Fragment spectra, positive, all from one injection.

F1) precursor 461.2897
# abundant (>25%)
443.2786 [C27H39O5+ (H2O lost)]; 461.2891 [C27H41O6+ (precursor)]
# less abundant (5-25%)
327.1947 [C21H27O3+]; 407.2572 [C27H35O3+ (3 H2O lost)]; 425.2679 [C27H37O4+ (2 H2O lost)]
# low abundance (<5%)
309.1842; 345.2052; 389.2466
Annotation: Ion formula C27H41O6+; adduct and structure open. Observed at 5.9 min.

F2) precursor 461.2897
# abundant (>25%)
443.2784 [C27H39O5+ (H2O lost)]; 461.2889 [C27H41O6+ (precursor)]
# less abundant (5-25%)
327.1951 [C21H27O3+]; 407.2578 [C27H35O3+ (3 H2O lost)]; 425.2675 [C27H37O4+ (2 H2O lost)]
# low abundance (<5%)
309.1846; 345.2047; 389.2469
Annotation: Ion formula C27H41O6+; adduct and structure open. Observed at 5.9 min.

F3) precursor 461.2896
# abundant (>25%)
443.2784 [C27H39O5+ (H2O lost)]; 461.2893 [C27H41O6+ (precursor)]
# less abundant (5-25%)
327.1954 [C21H27O3+]; 407.2580 [C27H35O3+ (3 H2O lost)]; 425.2673 [C27H37O4+ (2 H2O lost)]
# low abundance (<5%)
125.0961; 181.1214; 309.1846; 334.6643; 345.2054; 389.2457
Annotation: Ion formula C27H41O6+; adduct and structure open. Observed at 5.9 min.

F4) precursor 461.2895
# abundant (>25%)
425.2702 [C27H37O4+ (2 H2O lost)]; 443.2784 [C27H39O5+ (H2O lost)]; 461.2891 [C27H41O6+ (precursor)]
# less abundant (5-25%)
125.0956 [C8H13O+]; 407.2568 [C27H35O3+ (3 H2O lost)]
# low abundance (<5%)
133.0647 [C9H9O+]
Annotation: Ion formula C27H41O6+; adduct and structure open. Observed at 6.0 min.

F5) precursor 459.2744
# abundant (>25%)
423.2520 [C27H35O4+ (2 H2O lost)]
# less abundant (5-25%)
217.1583 [C15H21O+]; 311.1999 [C21H27O2+]; 367.2264 [C24H31O3+ (C3H8O3 lost)]; 377.2472 [C26H33O2+ (CH6O4 lost)]; 395.2565 [C26H35O3+ (CH2O2 + H2O lost)]; 405.2410 [C27H33O3+ (3 H2O lost)]; 441.2634 [C27H37O5+ (H2O lost)]; 459.2719 [C27H39O6+ (precursor)]
# low abundance (<5%)
82.9408; 179.1061; 195.1009 [C11H15O3+]; 247.1322; 334.6636; 334.7024; 339.1947; 381.2417 [C25H33O3+ (C2H6O3 lost)]; 385.2367; 413.2702
Annotation: Ion formula C27H39O6+; adduct and structure open. Observed at 6.1 min.

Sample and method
Organism or sample type: Allium sativum
Instrument: Orbitrap Fusion
This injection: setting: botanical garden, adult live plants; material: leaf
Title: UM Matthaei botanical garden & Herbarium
Tags: Plant peptides
